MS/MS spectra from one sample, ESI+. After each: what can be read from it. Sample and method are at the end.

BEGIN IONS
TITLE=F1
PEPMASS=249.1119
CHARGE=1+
87.889 2
91.054 2 C7H7+ (loss of C7H10O4)
129.070 9 C10H9+ (loss of C4H8O4)
131.086 11 C10H11+ (loss of C4H6O4)
144.057 4 C10H8O+•
145.065 3 C10H9O+ (loss of C4H8O3)
157.065 5 C11H9O+ (loss of C3H8O3)
159.081 27 C11H11O+ (loss of C3H6O3)
161.096 9 C11H13O+ (loss of C3H4O3)
171.080 4 C12H11O+ (loss of C2H6O3)
173.060 3
187.076 22 C12H11O2+ (loss of C2H6O2)
189.090 13 C12H13O2+ (loss of C2H4O2)
204.078 15 C12H12O3+•
216.077 3 C13H12O3+•
221.118 3
231.102 9 C14H15O3+ (loss of H2O)
249.112 100 C14H17O4+ (precursor)
END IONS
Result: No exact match. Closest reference: 1-[3-hydroxy-2-(2-hydroxypropan-2-yl)-2,3-dihydro-1-benzofuran-5-yl]ethanone, CC(=O)c1ccc2c(c1)C(O)C(C(C)(C)O)O2 ([M+H-H2O]+ 219.1016), shifted by +30.0106 (+CH2O). That gives C14H17O4+. The formula is firmer than the structure. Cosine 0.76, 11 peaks. RT 3.5 min.

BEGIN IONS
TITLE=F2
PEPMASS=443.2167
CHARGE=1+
72.081 5
145.028 25 C9H5O2+
177.055 100 C10H9O3+
178.058 4
250.144 11 C14H20NO3+ (loss of C10H11NO3)
267.170 31 C14H23N2O3+ (loss of C10H8O3)
END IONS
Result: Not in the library, but it fragments like Diferuloyl putrescine (COc1cc(C=CC(=O)NCCCCNC(=O)C=Cc2ccc(O)c(OC)c2)ccc1O) offset by +2.0157 = +H2. Formula C24H30N2O6, [M+H]+. Suggests two more hydrogens (a reduced form). The formula is firmer than the structure. RT 3.6 min.

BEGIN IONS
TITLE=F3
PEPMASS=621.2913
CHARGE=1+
140.070 53 C7H10NO2+
148.076 53 C9H10NO+
164.071 44 C9H10NO2+
166.086 67 C9H12NO2+
279.113 11 C17H15N2O2+
287.140 37 C16H19N2O3+
297.123 51 C17H17N2O3+
311.139 83 C18H19N2O3+
312.146 23 C18H20N2O3+•
313.119 8 C17H17N2O4+
313.154 100 C18H21N2O3+
337.119 35 C19H17N2O4+
338.124 9
339.133 48 C19H19N2O4+
357.144 10 C19H21N2O5+
436.221 29 C25H30N3O4+ (loss of C8H11NO4)
452.217 44 C25H30N3O5+ (loss of C8H11NO3)
462.203 42 C26H28N3O5+ (loss of C7H13NO3)
END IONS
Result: C33H41N4O8+; most likely C33H40N4O8 as [M+H]+. No structure assigned. RT 3.7 min.

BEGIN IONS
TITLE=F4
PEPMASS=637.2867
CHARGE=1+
140.071 49 C7H10NO2+
148.076 23 C9H10NO+
164.071 64 C9H10NO2+
166.086 88 C9H12NO2+
174.055 12 C10H8NO2+
287.139 19 C16H19N2O3+
297.123 16 C17H17N2O3+
307.165 16 C16H23N2O4+
311.139 100 C18H19N2O3+
312.146 27 C18H20N2O3+•
313.154 49 C18H21N2O3+
337.118 26 C19H17N2O4+
338.125 14 C16H20NO7+
339.134 24 C19H19N2O4+
385.139 17 C20H21N2O6+
452.218 74 C25H30N3O5+ (loss of C8H11NO4)
453.224 10
478.197 14 C26H28N3O6+ (loss of C7H13NO3)
END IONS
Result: C33H41N4O9+; most likely C33H40N4O9 as [M+H]+. No structure assigned. RT 3.1 min.
Structure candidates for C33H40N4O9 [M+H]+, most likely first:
  CC1=C(CCC(=O)O)C(=Cc2[nH]c(CC3NC(=O)C(C(O)CO)=C3C)c(C)c2CCC(=O)O)N=C1C=C1NC(=O)C(C)=C1CCO (in silico) 0.06
  Cc1c(C=O)[nH]c(Cc2[nH]c3c(c2C)C(=O)C(C(=O)O)C3c2[nH]c(CC3NC(=O)C(CO)C3C)c(C)c2CCC(=O)O)c1CCO (in silico) 0.05
  not listed 0.89

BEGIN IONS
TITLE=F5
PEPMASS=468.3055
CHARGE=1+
110.071 84 C5H8N3+
156.077 100 C6H10N3O2+
344.173 14
468.307 32 C24H42N3O6+ (precursor)
END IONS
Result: C24H42N3O6+; most likely C24H41N3O6 as [M+H]+. No structure assigned. RT 3.6 min.

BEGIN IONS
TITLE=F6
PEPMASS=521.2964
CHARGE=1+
86.096 100 C5H12N+
120.081 18 C8H10N+
166.086 27 C9H12NO2+
199.180 42 C11H23N2O+
215.139 6 C10H19N2O3+
227.175 21 C12H23N2O2+
231.113 15 C13H15N2O2+
243.134 5 C11H19N2O4+
277.118 36 C14H17N2O4+
295.125 5 C9H19N4O7+
END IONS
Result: C26H41N4O7+; most likely C26H40N4O7 as [M+H]+. No structure assigned. RT 3.4 min.
Structure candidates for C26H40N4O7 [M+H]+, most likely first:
  CCC(C)C(N)C(=O)NC(C(=O)NC(CCC(=O)O)C(=O)NC(Cc1ccccc1)C(=O)O)C(C)CC (in silico) 0.11
  CCC(C)C(N)C(=O)NC(CC(C)C)C(=O)NC(CCC(=O)O)C(=O)NC(Cc1ccccc1)C(=O)O (in silico) 0.04
  CCC(C)C(NC(=O)C(N)CC(C)C)C(=O)NC(CCC(=O)O)C(=O)NC(Cc1ccccc1)C(=O)O (in silico) 0.04
  not listed 0.81

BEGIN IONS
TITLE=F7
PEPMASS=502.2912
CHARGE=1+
72.081 55 C4H10N+
137.060 26 C8H9O2+
179.071 10 C10H11O3+
235.144 17 C13H19N2O2+
236.128 100 C13H18NO3+
237.131 4
250.144 4 C14H20NO3+
306.215 4
307.201 4 C17H27N2O3+ (loss of C10H13NO3)
324.229 4 C17H30N3O3+ (loss of C10H10O3)
502.292 45 C27H40N3O6+ (precursor)
END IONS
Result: C27H40N3O6+; most likely C27H39N3O6 as [M+H]+. No structure assigned. RT 2.9 min.
Structure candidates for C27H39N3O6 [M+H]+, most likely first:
  COc1cc(CCC(=O)NCCCCNCCCNC(=O)CCc2ccc(O)c(OC)c2)ccc1O (in silico) 0.16
  COc1ccc(CCC(=O)NCCCCNCCCNC(=O)CCc2ccc(OC)c(O)c2)cc1O (in silico) 0.03
  not listed 0.81

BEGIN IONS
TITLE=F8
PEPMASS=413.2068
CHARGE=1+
70.065 5 C4H8N+
72.081 5 C4H10N+
145.029 25 C9H5O2+
177.055 100 C10H9O3+
220.133 10 C13H18NO2+ (loss of C10H11NO3)
237.159 28 C13H21N2O2+ (loss of C10H8O3)
395.242 5
END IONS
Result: C23H29N2O5+; most likely C23H28N2O5 as [M+H]+. No structure assigned. Class: Cinnamic acids and derivatives. RT 3.5 min.
Structure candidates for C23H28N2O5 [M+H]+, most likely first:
  COc1cc(C=CC(=O)NCCCCNC(=O)CCc2ccc(O)cc2)ccc1O (in silico) 0.16
  COc1cc(C=CC(=O)N(CCCCN)C(=O)CCc2ccc(O)cc2)ccc1O (in silico) 0.04
  not listed 0.80

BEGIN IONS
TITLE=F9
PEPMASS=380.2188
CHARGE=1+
74.060 7 C3H8NO+
86.097 23 C5H12N+
101.071 21 C4H9N2O+
143.118 6 C7H15N2O+
166.086 6 C9H12NO2+
187.144 100 C9H19N2O2+ (loss of C10H11NO3)
215.139 17 C10H19N2O3+ (loss of C9H11NO2)
END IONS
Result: C19H30N3O5+; most likely C19H29N3O5 as [M+H]+. No structure assigned. RT 3.0 min.
Structure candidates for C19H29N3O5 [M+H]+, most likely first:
  Thr-Ile-Phe, CCC(C)C(NC(=O)C(N)C(C)O)C(=O)NC(Cc1ccccc1)C(=O)O 0.44
  Thr-Leu-Phe, CC(C)CC(NC(=O)C(N)C(C)O)C(=O)NC(Cc1ccccc1)C(=O)O 0.07
  not listed 0.49

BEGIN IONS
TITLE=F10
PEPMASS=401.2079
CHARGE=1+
72.081 90 C4H10N+
121.065 16 C8H9O+
123.044 27 C7H7O2+
149.060 33 C9H9O2+
165.055 21 C9H9O3+
206.055 6
219.149 6 C13H19N2O+ (loss of C9H10O4)
220.133 100 C13H18NO2+ (loss of C9H11NO3)
236.128 75 C13H18NO3+ (loss of C9H11NO2)
237.135 6
237.160 71 C13H21N2O2+ (loss of C9H8O3)
253.155 52 C13H21N2O3+ (loss of C9H8O2)
401.208 44 C22H29N2O5+ (precursor)
END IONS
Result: C22H29N2O5+; most likely C22H28N2O5 as [M+H]+. No structure assigned. RT 3.1 min.
Structure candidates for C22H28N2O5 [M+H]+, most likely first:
  O=C(CCc1ccc(O)cc1)NCCCCNC(=O)CCc1ccc(O)c(O)c1 (in silico) 0.21
  not listed 0.79

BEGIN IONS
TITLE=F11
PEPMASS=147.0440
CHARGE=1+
84.081 4
91.054 43 C7H7+ (loss of C2O2)
105.070 12
119.049 100 C8H7O+ (loss of CO)
119.086 13
123.965 5
147.044 87 C9H7O2+ (precursor)
END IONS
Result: Composition C9H7O2+; not identified further. RT 3.2 min.

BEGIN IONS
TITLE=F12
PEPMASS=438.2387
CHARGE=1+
72.081 29 C4H10N+
147.044 93 C9H7O2+
203.118 8 C12H15N2O+
204.102 100 C12H14NO2+
205.106 5
218.118 6
221.128 9 C12H17N2O2+
274.192 7 C16H24N3O+ (loss of C9H8O3)
275.175 15 C16H23N2O2+ (loss of C9H9NO2)
292.202 52 C16H26N3O2+ (loss of C9H6O2)
421.212 5 C25H29N2O4+ (loss of NH3)
438.239 30 C25H32N3O4+ (precursor)
END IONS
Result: C25H31N3O4, [M+H]+: Dicoumaroyl Spermidine or an isomer (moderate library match). O=C(C=Cc1ccc(O)cc1)NCCCNCCCCNC(=O)C=Cc1ccc(O)cc1. RT 3.0 min.

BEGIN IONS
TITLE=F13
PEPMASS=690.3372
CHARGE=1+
70.065 29 C4H8N+
116.071 13 C5H10NO2+
213.123 100 C10H17N2O3+
END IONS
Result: Composition C30H52N5O11S+; not identified further. RT 3.1 min.

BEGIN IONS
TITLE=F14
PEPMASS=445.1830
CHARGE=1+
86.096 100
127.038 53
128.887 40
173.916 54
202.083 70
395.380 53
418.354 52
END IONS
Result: No confident match or formula. RT 3.3 min.

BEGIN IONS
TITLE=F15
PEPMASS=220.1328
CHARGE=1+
72.081 26 C4H10N+ (loss of C9H8O2)
107.049 5 C7H7O+ (loss of C6H11NO)
121.065 33 C8H9O+ (loss of C5H9NO)
149.060 100 C9H9O2+ (loss of C4H9N)
220.133 81 C13H18NO2+ (precursor)
END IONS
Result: Composition C13H18NO2+; not identified further. RT 3.5 min.

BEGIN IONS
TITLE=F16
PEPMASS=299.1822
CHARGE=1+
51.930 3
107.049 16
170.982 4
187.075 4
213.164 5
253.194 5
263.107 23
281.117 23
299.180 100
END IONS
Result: No confident match or formula. RT 3.3 min.

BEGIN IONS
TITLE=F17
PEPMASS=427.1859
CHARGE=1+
70.954 5
86.097 8 C5H12N+
145.029 11 C9H5O2+
163.039 26 C9H7O3+
166.996 6
177.055 100 C10H9O3+
251.140 13 C13H19N2O3+ (loss of C10H8O3)
264.170 6
265.155 27 C14H21N2O3+ (loss of C9H6O3)
END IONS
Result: C23H27N2O6+; most likely C23H26N2O6 as [M+H]+. No structure assigned. Class: Phenols. RT 3.5 min.
Structure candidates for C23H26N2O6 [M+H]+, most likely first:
  COc1cc(C=CC(=O)NCCCCNC(=O)C=Cc2ccc(O)c(O)c2)ccc1O (in silico) 0.20
  not listed 0.80

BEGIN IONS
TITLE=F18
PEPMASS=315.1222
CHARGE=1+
107.049 53 C7H7O+
123.044 19 C7H7O2+ (loss of C11H12O3)
133.065 4 C9H9O+ (loss of C9H10O4)
149.060 100 C9H9O2+ (loss of C9H10O3)
161.059 8 C10H9O2+ (loss of C8H10O3)
279.100 17
297.113 13 C18H17O4+ (loss of H2O)
297.227 14
315.122 6 C18H19O5+ (precursor)
END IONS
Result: Composition C18H19O5+; not identified further. Class: Furanoid lignans. RT 3.0 min.

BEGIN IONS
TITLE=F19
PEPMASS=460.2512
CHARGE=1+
126.022 77 C2H8NO3S+
143.086 5 C11H11+
185.132 5 C14H17+
197.132 5 C15H17+
199.148 6 C15H19+
208.064 40 C7H14NO4S+
209.132 9 C16H17+
211.148 5 C16H19+
225.164 9 C17H21+
227.143 14 C16H19O+
235.148 24 C18H19+
249.164 6 C19H21+
253.159 20 C18H21O+
317.226 27 C24H29+ (loss of C2H9NO4S)
335.237 100 C24H31O+ (loss of C2H7NO3S)
336.240 11
378.174 6
460.251 43 C26H38NO4S+ (precursor)
END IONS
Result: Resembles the [M+H-2H2O]+ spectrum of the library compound (CC(CCC(=O)NCCS(=O)(=O)O)C1CCC2C3C(O)CC4CC(=O)CCC4(C)C3CC(O)C12C, m/z 478.2622); the precursor differs by -H2O. That gives C26H38NO4S+. The scaffold is a hypothesis. RT 3.5 min.

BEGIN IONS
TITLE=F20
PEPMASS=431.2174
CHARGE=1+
72.081 100 C4H10N+
86.096 9 C5H12N+
123.044 21 C7H7O2+
137.060 46 C8H9O2+
165.055 21 C9H9O3+
179.070 13 C10H11O3+
236.128 97 C13H18NO3+ (loss of C10H13NO3)
250.144 73 C14H20NO3+ (loss of C9H11NO3)
253.155 63 C13H21N2O3+ (loss of C10H10O3)
267.170 53 C14H23N2O3+ (loss of C9H8O3)
431.214 25 C23H31N2O6+ (precursor)
END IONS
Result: C23H31N2O6+; most likely C23H30N2O6 as [M+H]+. No structure assigned. RT 3.1 min.
Structure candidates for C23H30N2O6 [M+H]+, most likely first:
  COc1cc(CCC(=O)NCCCCNC(=O)CCc2ccc(O)c(O)c2)ccc1O (in silico) 0.20
  COc1ccc(CCC(=O)NCCCCNC(=O)CCc2ccc(O)c(O)c2)cc1O (in silico) 0.03
  not listed 0.77

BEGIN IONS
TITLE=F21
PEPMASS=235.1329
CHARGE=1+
79.054 18 C6H7+ (loss of C8H12O3)
81.070 37 C6H9+ (loss of C8H10O3)
91.054 8 C7H7+ (loss of C7H12O3)
93.070 33 C7H9+ (loss of C7H10O3)
105.070 9 C8H9+ (loss of C6H10O3)
107.049 8 C7H7O+ (loss of C7H12O2)
109.065 29 C7H9O+ (loss of C7H10O2)
119.086 10 C9H11+ (loss of C5H8O3)
121.065 100 C8H9O+ (loss of C6H10O2)
127.075 16
147.117 16 C11H15+ (loss of C3H4O3)
157.101 17 C12H13+ (loss of C2H6O3)
171.117 24 C13H15+ (loss of CH2O2 + H2O)
175.111 44 C12H15O+ (loss of C2H4O2)
189.127 42 C13H17O+ (loss of CH2O2)
199.112 29 C14H15O+ (loss of 2 H2O)
217.122 55 C14H17O2+ (loss of H2O)
235.133 65 C14H19O3+ (precursor)
END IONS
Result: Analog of Rupestonic acid (C=C(C(=O)O)C1CCC(C)C2CC(=O)C(C)=C2C1); mass difference -14.0157, -CH2. So [M+H]+ of C14H18O3. The scaffold is a hypothesis. RT 3.2 min.

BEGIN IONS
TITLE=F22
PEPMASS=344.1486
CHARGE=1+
70.066 5
91.911 8
107.049 4 C7H7O+
121.065 65 C8H9O+
139.039 5 C7H7O3+
149.060 59 C9H9O2+ (loss of C10H13NO3)
165.054 4 C9H9O3+ (loss of C10H13NO2)
178.086 5 C10H12NO2+ (loss of C9H10O3)
179.070 43 C10H11O3+ (loss of C9H11NO2)
187.076 5 C12H11O2+ (loss of C7H11NO3)
196.097 12 C10H14NO3+ (loss of C9H8O2)
205.086 8 C12H13O3+ (loss of C7H9NO2)
215.071 20 C13H11O3+ (loss of C6H11NO2)
233.081 5 C13H13O4+ (loss of C6H9NO)
309.112 45 C19H17O4+ (loss of H2O + NH3)
327.088 5
327.122 28 C19H19O5+ (loss of NH3)
344.150 100 C19H22NO5+ (precursor)
END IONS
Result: Composition C19H22NO5+; not identified further. RT 3.6 min.

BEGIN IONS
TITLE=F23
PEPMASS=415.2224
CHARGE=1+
72.081 79 C4H10N+
107.049 29 C7H7O+
137.060 44 C8H9O2+
149.060 11 C9H9O2+
179.070 13 C10H11O3+
219.149 4 C13H19N2O+ (loss of C10H12O4)
220.133 100 C13H18NO2+ (loss of C10H13NO3)
221.137 5
237.160 68 C13H21N2O2+ (loss of C10H10O3)
250.144 79 C14H20NO3+ (loss of C9H11NO2)
251.146 5
267.170 55 C14H23N2O3+ (loss of C9H8O2)
415.221 31 C23H31N2O5+ (precursor)
END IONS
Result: C23H31N2O5+; most likely C23H30N2O5 as [M+H]+. No structure assigned. RT 3.3 min.
Structure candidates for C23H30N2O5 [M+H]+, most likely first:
  COc1cc(CCC(=O)NCCCCNC(=O)CCc2ccc(O)cc2)ccc1O (in silico) 0.21
  not listed 0.79

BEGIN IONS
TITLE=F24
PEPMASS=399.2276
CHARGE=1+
69.070 5 C5H9+
86.096 100 C5H12N+
121.065 16 C8H9O+
149.060 16 C9H9O2+
234.149 34 C14H20NO2+ (loss of C9H11NO2)
251.175 71 C14H23N2O2+ (loss of C9H8O2)
252.178 5
399.229 26 C23H31N2O4+ (precursor)
END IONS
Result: C23H31N2O4+; most likely C23H30N2O4 as [M+H]+. No structure assigned. Class: Phenols. RT 3.7 min.

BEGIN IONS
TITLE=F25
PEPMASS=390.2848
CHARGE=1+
86.060 21
104.071 100
204.160 7 C10H22NO3+ (loss of C10H18O3)
276.181 4 C13H26NO5+ (loss of C7H14O)
390.285 11 C20H40NO6+ (precursor)
END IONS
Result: Tentative composition C20H40NO6+. Another ion of the same compound would help confirm this. RT 3.7 min.

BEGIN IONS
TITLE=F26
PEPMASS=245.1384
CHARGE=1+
55.055 20 C4H7+ (loss of C8H14O5)
57.034 17 C3H5O+ (loss of C9H16O4)
67.055 12 C5H7+ (loss of C7H14O5)
69.034 7 C4H5O+ (loss of C8H16O4)
69.070 6 C5H9+ (loss of C7H12O5)
79.054 8 C6H7+ (loss of C6H14O5)
81.070 9 C6H9+ (loss of C6H12O5)
83.086 26 C6H11+ (loss of C6H10O5)
86.097 5
97.101 87 C7H13+ (loss of C5H8O5)
107.086 23 C8H11+ (loss of C4H10O5)
125.096 100 C8H13O+ (loss of C4H8O4)
135.080 10 C9H11O+ (loss of C3H10O4)
143.107 5
153.091 7 C9H13O2+ (loss of C3H8O3)
171.101 19 C9H15O3+ (loss of C3H6O2)
189.112 70 C9H17O4+ (loss of C3H4O)
245.138 51 C12H21O5+ (precursor)
END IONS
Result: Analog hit: Diethyl 2-methyl-3-oxosuccinate | CCOC(=O)C(=O)C(C)C(=O)OCC | [M+H]+ | delta +42.0470 | +C3H6. Ion C12H21O5+, neutral C12H20O5. The formula is firmer than the structure. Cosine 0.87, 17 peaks. RT 3.0 min.

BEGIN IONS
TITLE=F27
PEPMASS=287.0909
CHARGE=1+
119.049 7 C8H7O+ (loss of C8H8O4)
147.044 66 C9H7O2+ (loss of C7H8O3)
167.034 97 C8H7O4+ (loss of C8H8O)
185.044 11 C8H9O5+ (loss of C8H6)
268.228 6
287.091 100 C16H15O5+ (precursor)
END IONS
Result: [M+H]+ of C16H14O5: Sakuranetin, COc1cc(O)c2c(c1)OC(c1ccc(O)cc1)CC2=O, or an isomer much like it. RT 3.4 min.
Structure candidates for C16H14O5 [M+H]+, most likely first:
  Sakuranetin, COc1cc(O)c2c(c1)OC(c1ccc(O)cc1)CC2=O 0.37
  not listed 0.63

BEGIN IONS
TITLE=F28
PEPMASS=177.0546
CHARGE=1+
81.070 6
91.054 5 C7H7+ (loss of C3H2O3)
93.070 9 C7H9+ (loss of C3O3)
95.085 10
103.054 4 C8H7+ (loss of C2H2O3)
106.041 6
107.085 14
117.033 38 C8H5O+ (loss of C2H4O2)
117.070 5
121.101 23
135.117 4
145.028 100 C9H5O2+ (loss of CH4O)
149.060 24 C9H9O2+ (loss of CO)
159.081 4
159.117 5
165.020 9
174.025 62
177.054 43 C10H9O3+ (precursor)
END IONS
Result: C10H9O3+; most likely C10H8O3 as [M+H]+. No structure assigned. RT 3.7 min.

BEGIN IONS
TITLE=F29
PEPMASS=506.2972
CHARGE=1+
72.081 42 C4H10N+
84.044 29 C4H6NO+
86.096 100 C5H12N+
101.071 65 C4H9N2O+
111.996 7
120.081 28 C8H10N+
147.056 6 C8H7N2O+
166.086 33 C9H12NO2+
185.164 46 C10H21N2O+
213.160 12 C11H21N2O2+
228.134 9 C10H18N3O3+
231.113 13 C13H15N2O2+
276.134 75 C14H18N3O3+
277.118 47 C14H17N2O4+
294.144 30 C14H20N3O4+
337.755 7
341.221 10 C21H29N2O2+ (loss of C4H11N3O4)
392.844 7
END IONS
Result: C25H40N5O6+; most likely C25H39N5O6 as [M+H]+. No structure assigned. Class: Polypeptides. RT 2.9 min.
Structure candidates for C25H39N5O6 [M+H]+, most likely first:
  CCC(C)C(N)C(=O)NC(C(=O)NC(CCC(N)=O)C(=O)NC(Cc1ccccc1)C(=O)O)C(C)C (in silico) 0.20
  not listed 0.80

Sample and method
Source: Mus musculus
Mass spectrometer: Q Exactive
Run details: time: day 48; method: C18 reverse phase, positive mode, Q Exactive; setting: chronic disruption of rhythms; latitude and longitude as deposited: 40.10 N, 107.25 W; treatment: vehicle (borate-buffered saline); strain: C57BL/6N; social defeat: SD; material: feces
Study: ONR Primary - Stool
MassIVE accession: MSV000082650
